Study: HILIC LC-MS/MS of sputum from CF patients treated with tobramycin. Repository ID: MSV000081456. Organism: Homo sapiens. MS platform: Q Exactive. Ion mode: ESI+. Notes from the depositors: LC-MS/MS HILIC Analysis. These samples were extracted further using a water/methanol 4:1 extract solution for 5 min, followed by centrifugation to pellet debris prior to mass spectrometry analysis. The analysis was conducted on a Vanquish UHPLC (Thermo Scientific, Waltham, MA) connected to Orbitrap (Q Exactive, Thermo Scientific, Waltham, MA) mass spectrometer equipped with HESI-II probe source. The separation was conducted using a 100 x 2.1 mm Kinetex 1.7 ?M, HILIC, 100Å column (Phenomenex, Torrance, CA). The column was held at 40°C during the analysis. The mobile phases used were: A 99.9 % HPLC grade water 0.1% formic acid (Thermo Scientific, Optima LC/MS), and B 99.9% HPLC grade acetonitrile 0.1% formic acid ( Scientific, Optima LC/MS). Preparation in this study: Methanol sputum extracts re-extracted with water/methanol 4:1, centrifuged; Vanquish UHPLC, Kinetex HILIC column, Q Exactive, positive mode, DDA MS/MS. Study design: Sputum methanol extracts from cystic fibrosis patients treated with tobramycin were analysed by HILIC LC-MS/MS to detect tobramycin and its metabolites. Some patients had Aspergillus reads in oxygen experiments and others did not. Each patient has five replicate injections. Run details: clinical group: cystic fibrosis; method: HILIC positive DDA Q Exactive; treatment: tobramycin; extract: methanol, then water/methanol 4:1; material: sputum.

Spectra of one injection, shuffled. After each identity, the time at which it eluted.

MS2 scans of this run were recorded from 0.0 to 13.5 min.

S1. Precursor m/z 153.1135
strong (>30%): 110.0713 [C5H8N3+ loss of C2H5N] 111.0794 112.0870 [C5H10N3+ loss of C2H3N] 113.0345 113.0709 122.0712 [C6H8N3+ loss of CH5N]
medium (5-30%): 81.0448 [C4H5N2+ loss of C3H8N2] 83.0605 [C4H7N2+ loss of C3H6N2] 85.0760 [C4H9N2+ loss of C3H4N2] 95.0603 [C5H7N2+ loss of C2H6N2] 110.0350 111.0913 [C6H11N2+ loss of CH2N2] 112.0508 124.0871 [C6H10N3+ loss of CH3N] 136.0870 [C7H10N3+ loss of NH3] 153.1134 [precursor]
weak (<5%): 97.0761 98.0474 109.0760 111.0555 125.0709 128.0456
Composition C7H13N4+; not identified further. Estimated probability 0.99. Eluted at 0.65 min.

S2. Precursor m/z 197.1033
strong (>30%): 110.0716 [C5H8N3+ loss of C3H5NO2] 113.0823 [C4H9N4+ loss of C4H4O2] 123.0805 137.0822 [C6H9N4+ loss of C2H4O2] 140.0705 [C7H10NO2+ loss of CH3N3] 155.0565 [C5H7N4O2+ loss of C3H6] 155.0928 [C6H11N4O+ loss of C2H2O] 179.0932 [C8H11N4O+ loss of H2O] 197.1040 [precursor]
medium (5-30%): 96.0556 [C4H6N3+ loss of C4H7NO2] 98.0964 [C6H12N+ loss of C2HN3O2] 101.0598 [C5H9O2+ loss of C3H4N4] 121.1010 122.0965 128.0457 [C4H6N3O2+ loss of C4H7N] 134.0711 [C7H8N3+ loss of CH5NO2] 138.0662 [C6H8N3O+ loss of C2H5NO] 141.0911 151.0970 [C7H11N4+ loss of CH2O2] 161.0819 [C8H9N4+ loss of 2 H2O] 179.1068
weak (<5%): 118.8993
Likely formula C8H12N4O2 ([M+H]+, ion C8H13N4O2+). Estimated probability 0.83. Eluted at 0.86 min.

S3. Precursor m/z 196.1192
strong (>30%): 113.0820 [C4H9N4+ loss of C4H5NO] 137.0820 [C6H9N4+ loss of C2H5NO] 179.0928 [C8H11N4O+ loss of NH3]
medium (5-30%): 95.0604 [C5H7N2+ loss of C3H7N3O] 140.0705 150.0553 155.0930 [C6H11N4O+ loss of C2H3N] 178.0497 180.0960
Likely formula C8H13N5O ([M+H]+, ion C8H14N5O+). Estimated probability 0.76. Eluted at 0.14 min.

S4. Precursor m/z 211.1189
strong (>30%): 137.0821 [C6H9N4+ loss of C3H6O2] 161.0826 [C8H9N4+ loss of CH6O2] 179.0927 [C8H11N4O+ loss of CH4O] 193.1090 [C9H13N4O+ loss of H2O]
medium (5-30%): 89.0599 133.0856 167.1540 168.1578 169.1083 [C7H13N4O+ loss of C2H2O] 171.1134 [C8H15N2O2+ loss of CN2] 195.0766 195.1231 197.1032 [C8H13N4O2+ loss of CH2] 211.1191 [precursor]
weak (<5%): 86.0964 [C5H12N+ loss of C4H3N3O2] 125.0706 139.1224 180.0960 183.1484 194.1117 197.0037 201.1308
Likely formula C9H14N4O2 ([M+H]+, ion C9H15N4O2+). Estimated probability 0.87. Eluted at 0.65 min.

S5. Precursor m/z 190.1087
strong (>30%): 149.0823 [C7H9N4+ loss of C2H3N]
medium (5-30%): 80.0497 [C5H6N+ loss of C4H6N4] 108.0558 [C5H6N3+ loss of C4H6N2] 124.0868 [C6H10N3+ loss of C3H2N2] 190.1081 [precursor]
weak (<5%): 99.9016 107.0603 108.0626 122.0714 148.0744 148.0867 150.0904 173.0821
Composition C9H12N5+; not identified further. Estimated probability 0.99. Eluted at 0.80 min.

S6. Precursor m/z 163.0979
strong (>30%): 81.0449 [C4H5N2+ loss of C4H6N2] 82.0526 122.0713 [C6H8N3+ loss of C2H3N] 123.0798 [C6H9N3+•] 140.0818 163.0980 [precursor]
medium (5-30%): 85.0762 [C4H9N2+ loss of C4H2N2] 95.0605 [C5H7N2+ loss of C3H4N2] 98.0716 [C4H8N3+ loss of C4H3N] 136.0870 [C7H10N3+ loss of HCN]
weak (<5%): 83.0561 97.0759 99.0551 106.0233 121.0651 121.0756 122.0353 124.0829 137.0909 140.0340 141.0853 146.0709
Composition C8H11N4+; not identified further. Estimated probability 1.00. Eluted at 0.85 min.

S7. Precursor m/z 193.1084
strong (>30%): 161.0822 [C8H9N4+ loss of CH4O]
medium (5-30%): 120.0555 [C6H6N3+ loss of C3H7NO] 149.0708 [C8H9N2O+ loss of CH4N2] 152.0569 152.0820 [C7H10N3O+ loss of C2H3N] 162.0855 179.0927 [C8H11N4O+ loss of CH2] 193.1086 [precursor]
weak (<5%): 81.0338 83.0606 [C4H7N2+ loss of C5H6N2O] 84.0446 93.0449 95.0605 107.0607 [C6H7N2+ loss of C3H6N2O] 111.0553 [C5H7N2O+ loss of C4H6N2] 134.0712 [C7H8N3+ loss of C2H5NO] 135.0440 136.0871 [C7H10N3+ loss of C2H3NO] 151.0981 153.1135 155.0821 166.0987
Composition C9H13N4O+; not identified further. Estimated probability 0.99. Eluted at 0.59 min.

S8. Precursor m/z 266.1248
strong (>30%): 150.0775 [C6H8N5+ loss of C5H8O3]
medium (5-30%): 117.0547 [C5H9O3+ loss of C6H7N5] 151.0811 152.0571 [C5H6N5O+ loss of C6H10O2] 266.1245 [precursor]
weak (<5%): 79.0329 99.0439 243.0391 247.8259 254.1837
Likely formula C11H15N5O3 ([M+H]+, ion C11H16N5O3+). Likely class: Purine nucleosides. Estimated probability 0.98. Eluted at 1.33 min.
